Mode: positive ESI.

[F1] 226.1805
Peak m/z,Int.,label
67.0546,10,C5H7+
81.0700,28,C6H9+
83.0857,21,C6H11+
95.0857,20,C7H11+
97.1012,16,C7H13+
107.0855,20,C8H11+
121.1014,17,C9H13+
163.1483,27,C12H19+ loss of CH5NO2
180.1746,73,C12H22N+ loss of CH2O2
226.1802,100,precursor
Call: Ion formula C13H24NO2+; adduct and structure open. Confidence 1.00. Eluted at 4.3 min.

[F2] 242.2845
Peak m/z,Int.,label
57.0703,23,C4H9+
71.0860,13,C5H11+
130.1593,11,C8H20N+
171.0245,5,
242.2845,100,precursor
Call: Ion formula C16H36N+; adduct and structure open. Confidence 1.00. Eluted at 5.4 min.

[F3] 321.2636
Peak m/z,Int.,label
57.0704,19,C4H9+
71.0858,35,C5H11+
73.0652,6,C4H9O+
85.1013,11,C6H13+
89.0598,100,
133.0863,12,
178.8614,6,
195.1226,10,C8H19O5+
271.0164,6,
319.2668,7,
Call: Ion C17H37O5+, likely [M+H]+ of C17H36O5; structure open. Class: Organooxygen compounds. Confidence 0.97. Eluted at 5.9 min.
Candidates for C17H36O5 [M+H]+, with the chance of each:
2-[2-[2-(2-nonoxyethoxy)ethoxy]ethoxy]ethanol, CCCCCCCCCOCCOCCOCCOCCO (0.30)
2-[2-[2-[2-(7-methyloctoxy)ethoxy]ethoxy]ethoxy]ethanol, CC(C)CCCCCCOCCOCCOCCOCCO (0.04)
not listed (0.66)

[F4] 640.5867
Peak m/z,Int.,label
160.0940,6,
232.8847,7,
255.2316,25,C16H31O2+
283.2635,100,C18H35O2+
311.2939,11,C20H39O2+
Call: Ion formula C39H78NO5+; adduct and structure open. Confidence 0.97. Eluted at 7.8 min.

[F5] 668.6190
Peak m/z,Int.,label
51.0533,5,
169.0997,6,
283.2630,100,C18H35O2+
311.2938,91,C20H39O2+
321.3747,7,
451.4851,6,
472.3712,7,
521.1209,11,
542.6339,7,
609.5892,7,
Call: Ion formula C41H82NO5+; adduct and structure open. Confidence 0.92. Eluted at 9.4 min.

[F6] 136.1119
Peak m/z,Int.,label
62.9295,1,
64.9277,2,
95.0605,1,
96.0682,1,
96.0807,1,C6H10N+ loss of C3H4
108.0808,16,C7H10N+ loss of C2H4
109.0762,4,
121.0885,1,
136.1121,100,precursor
Call: Ion formula C9H14N+; adduct and structure open. Confidence 0.94. Eluted at 11.8 min.

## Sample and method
Mass spectrometer: Q Exactive
Sample metadata: method: C18 reverse phase, positive mode, Q Exactive; run type: blank
Project: ONR Primary - Stool
